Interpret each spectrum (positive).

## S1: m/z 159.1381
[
53.0025:8.3
55.0545:24.2 C4H7+
57.0701:100.0 C4H9+
67.0543:10.2 C5H7+
69.0699:19.2 C5H9+
71.0492:8.8 C4H7O+
71.0856:15.8 C5H11+
72.0444:58.7
75.0442:11.5 C3H7O2+
81.0700:19.8 C6H9+
83.0856:13.1 C6H11+
89.0599:68.1
95.0858:7.3 C7H11+
97.1015:8.0 C7H13+
103.0546:9.2
103.0757:42.9 C5H11O2+
114.0552:26.1
117.0701:19.5
117.0912:7.9 C6H13O2+
131.0492:21.7
131.0856:18.0
159.1381:32.3 C9H19O2+ precursor
]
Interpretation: C9H19O2+; most likely C9H18O2 as [M+H]+. No structure assigned. Elutes at 0.1 min.
Ranked candidates for C9H18O2 [M+H]+: 11% Perlargonic acid, CCCCCCCCC(=O)O | 9% 7-methyloctanoic acid, CC(C)CCCCCC(=O)O | 4% 4-Methyl-octanoic Acid, CCCCC(C)CCC(=O)O | 76% other

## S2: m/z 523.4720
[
55.0545:6.8 C4H7+
57.0701:73.1 C4H9+
67.0543:17.2 C5H7+
69.0699:21.6 C5H9+
71.0856:59.5 C5H11+
81.0700:33.7 C6H9+
83.0856:18.9 C6H11+
85.1014:35.5 C6H13+
95.0858:51.1 C7H11+
97.1015:12.4 C7H13+
99.1171:2.6
109.1014:30.7 C8H13+
111.1171:7.6 C8H15+
123.1170:13.3
125.1325:2.3
137.1325:4.9 C10H17+
151.1484:2.9
211.2057:3.6 C14H27O+
225.2214:14.9 C15H29O+
239.2375:3.0 C16H31O+
523.4718:100.0 C33H63O4+ precursor
]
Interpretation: C33H63O4+; most likely C33H64O5 as [M+H-H2O]+. No structure assigned. Likely class: Glycerolipids. Elutes at 0.2 min.

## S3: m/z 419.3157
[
57.0701:48.2 C4H9+
71.0856:100.0 C5H11+
85.1013:56.3 C6H13+
127.1482:5.6 C9H19+
149.0234:80.6 C8H5O3+
167.0339:4.8 C8H7O4+
]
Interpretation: Composition C26H43O4+; not identified further. Elutes at 0.2 min.

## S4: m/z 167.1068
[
69.0699:32.4 C5H9+
79.0543:57.1 C6H7+
81.0700:30.2 C6H9+
83.0493:24.1 C5H7O+
83.0856:26.8 C6H11+
93.0702:68.6 C7H9+
95.0494:24.0 C6H7O+
95.0858:25.0 C7H11+
97.0651:33.7 C6H9O+
107.0858:100.0 C8H11+
109.0651:28.5 C7H9O+
111.0807:29.1 C7H11O+
121.0650:42.0 C8H9O+
121.1013:68.8
125.0598:22.5 C7H9O2+
125.0962:26.5 C8H13O+
139.0753:27.1 C8H11O2+
149.0235:33.0
149.0598:20.9
149.0962:48.2 C10H13O+
149.1325:44.8
167.1068:92.2 C10H15O2+ precursor
]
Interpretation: Composition C10H15O2+; not identified further. Elutes at 0.3 min.

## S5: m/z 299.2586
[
55.0545:14.3 C4H7+
57.0337:16.5 C3H5O+
57.0701:100.0 C4H9+
67.0543:14.5 C5H7+
69.0699:27.3 C5H9+
71.0856:73.4 C5H11+
81.0700:27.3 C6H9+
83.0856:26.4 C6H11+
85.1013:45.9 C6H13+
89.0599:15.4
95.0858:41.7 C7H11+
97.1015:17.3 C7H13+
103.0757:13.9 C5H11O2+
109.1014:24.1 C8H13+
111.1170:8.4 C8H15+
117.0912:5.3 C6H13O2+
121.1015:5.7
123.1169:11.0
137.1325:4.8 C10H17+
225.2215:6.1 C15H29O+
243.2319:7.5 C15H31O2+
299.2591:76.6 C18H35O3+ precursor
]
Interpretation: Composition C18H35O3+; not identified further. Elutes at 0.3 min.

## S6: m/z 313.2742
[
55.0545:10.2 C4H7+
57.0338:18.3 C3H5O+
57.0701:69.2 C4H9+
67.0543:12.7 C5H7+
69.0699:20.2 C5H9+
71.0492:5.4 C4H7O+
71.0856:54.8 C5H11+
81.0700:26.2 C6H9+
83.0856:25.6 C6H11+
85.1013:37.9 C6H13+
89.0600:7.0
91.0544:6.6 C7H7+
95.0858:37.8 C7H11+
97.1015:16.0 C7H13+
103.0757:6.2 C5H11O2+
109.1014:17.6 C8H13+
111.1171:5.2 C8H15+
123.1169:9.1
137.1324:4.6 C10H17+
239.2365:4.9 C16H31O+
257.2476:8.0 C16H33O2+
313.2744:100.0 C19H37O3+ precursor
]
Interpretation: Composition C19H37O3+; not identified further. Likely class: Glycerolipids. Elutes at 0.3 min.

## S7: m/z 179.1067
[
57.0701:73.3 C4H9+
67.0543:11.6 C5H7+
81.0700:24.7 C6H9+
95.0495:10.2 C6H7O+
95.0858:31.0 C7H11+
105.0702:15.2 C8H9+
107.0858:9.1 C8H11+
109.0651:10.9 C7H9O+
109.1014:19.2 C8H13+
119.0856:18.0 C9H11+
123.0442:22.2 C7H7O2+
123.0805:10.4
123.1169:12.0
133.0648:11.2 C9H9O+
133.1012:19.8 C10H13+
137.0596:10.7 C8H9O2+
137.0961:11.2 C9H13O+
151.0755:11.0 C9H11O2+
151.1118:11.5 C10H15O+
161.0961:18.7 C11H13O+
161.1325:16.0
179.1065:100.0 C11H15O2+ precursor
]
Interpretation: Composition C11H15O2+; not identified further. May be an in-source fragment. Elutes at 0.6 min.

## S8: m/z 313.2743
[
55.0546:15.0 C4H7+
57.0337:16.4 C3H5O+
57.0701:100.0 C4H9+
67.0543:24.5 C5H7+
69.0699:30.2 C5H9+
71.0493:12.1 C4H7O+
71.0856:71.8 C5H11+
81.0700:43.8 C6H9+
83.0857:29.0 C6H11+
85.1014:49.5 C6H13+
89.0601:18.0
91.0545:17.9 C7H7+
95.0858:57.7 C7H11+
97.1015:27.2 C7H13+
99.0445:9.4 C5H7O2+
103.0762:8.6 C5H11O2+
109.1016:40.8 C8H13+
111.1173:10.9 C8H15+
121.1014:11.2
123.1170:14.1
257.2481:9.5 C16H33O2+
313.2746:68.0 C19H37O3+ precursor
]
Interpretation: Composition C19H37O3+; not identified further. Elutes at 0.7 min.

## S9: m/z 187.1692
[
55.0545:20.5 C4H7+
57.0701:100.0 C4H9+
67.0543:11.3 C5H7+
69.0699:23.6 C5H9+
71.0492:9.8 C4H7O+
71.0856:11.9 C5H11+
81.0700:13.1 C6H9+
83.0493:8.4 C5H7O+
83.0856:20.2 C6H11+
88.0217:18.2
89.0599:39.6
95.0858:20.8 C7H11+
97.0651:7.9 C6H9O+
101.0601:9.0 C5H9O2+
103.0757:32.9 C5H11O2+
111.0806:6.7
117.0911:12.0 C6H13O2+
125.0962:10.7 C8H13O+
131.0855:10.2
145.1010:8.6
153.0911:6.4
187.1695:23.6 C11H23O2+ precursor
]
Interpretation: C11H23O2+; most likely C11H22O2 as [M+H]+. No structure assigned. Elutes at 0.7 min.
Ranked candidates for C11H22O2 [M+H]+: 16% Methyl decanoate, CCCCCCCCCC(=O)OC | 10% Undecanoic acid, CCCCCCCCCCC(=O)O | 74% other

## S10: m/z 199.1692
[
55.0545:45.3 C4H7+
57.0701:37.4 C4H9+
67.0543:16.9 C5H7+
69.0699:100.0 C5H9+
71.0492:21.1 C4H7O+
71.0856:12.4 C5H11+
81.0700:33.3 C6H9+
83.0856:59.5 C6H11+
85.0649:18.2 C5H9O+
93.0702:19.9 C7H9+
95.0858:24.7 C7H11+
97.0651:20.0 C6H9O+
97.1015:37.0 C7H13+
107.0859:26.3 C8H11+
109.1014:13.9 C8H13+
111.0807:16.4 C7H11O+
111.1171:31.5 C8H15+
121.1014:23.7
135.1167:12.1 C10H15+
163.1481:23.2 C12H19+
181.1584:14.7 C12H21O+
199.1683:35.1 C12H23O2+ precursor
]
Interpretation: C12H23O2+; most likely C12H22O2 as [M+H]+. No structure assigned. Elutes at 0.8 min.
Ranked candidates for C12H22O2 [M+H]+: 6% 5-Dodecanolide, CCCCCCCC1CCCC(=O)O1 | 4% oct-7-enyl 2-methylpropanoate, C=CCCCCCCOC(=O)C(C)C | 90% other

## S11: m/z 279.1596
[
57.0701:15.5 C4H9+
59.0493:7.0 C3H7O+
69.0698:5.4 C5H9+
71.0856:7.2 C5H11+
79.0544:6.3 C6H7+
81.0700:7.8 C6H9+
83.0858:3.9
87.0442:6.0 C4H7O2+
93.0702:3.4
95.0858:10.1 C7H11+
105.0337:5.7 C7H5O+
107.0858:4.0
109.1014:6.0 C8H13+
121.1018:4.5
135.1168:3.6
149.0234:100.0 C8H5O3+
167.0339:9.0 C8H7O4+
279.1628:5.6 C16H23O4+ precursor
]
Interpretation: C16H23O4+; most likely C16H22O4 as [M+H]+. No structure assigned. Elutes at 0.8 min.

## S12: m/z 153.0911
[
67.0543:19.3 C5H7+
69.0699:44.6 C5H9+
79.0543:44.7 C6H7+
81.0700:30.2 C6H9+
83.0492:27.1 C5H7O+
93.0701:54.0 C7H9+
95.0494:26.5 C6H7O+
95.0858:24.8 C7H11+
97.0651:43.5 C6H9O+
107.0495:25.3 C7H7O+
107.0858:80.9 C8H11+
109.0650:44.7 C7H9O+
109.1014:31.6 C8H13+
111.0443:27.7 C6H7O2+
111.0807:47.2 C7H11O+
121.0285:23.8
125.0597:30.5 C7H9O2+
125.0961:36.6 C8H13O+
135.0440:31.4
135.0803:36.8 C9H11O+
135.1167:51.9
153.0910:100.0 C9H13O2+ precursor
]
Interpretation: Composition C9H13O2+; not identified further. Elutes at 0.8 min.

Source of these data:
MS platform: Q Exactive
Run type: pooled QC
Method: positive mode, Q Exactive, MS2 DDA
Study: DOM LCMS Interlab Ring Trial - Lab 2
Keywords: Interlab DOM LCMS ring trial
MassIVE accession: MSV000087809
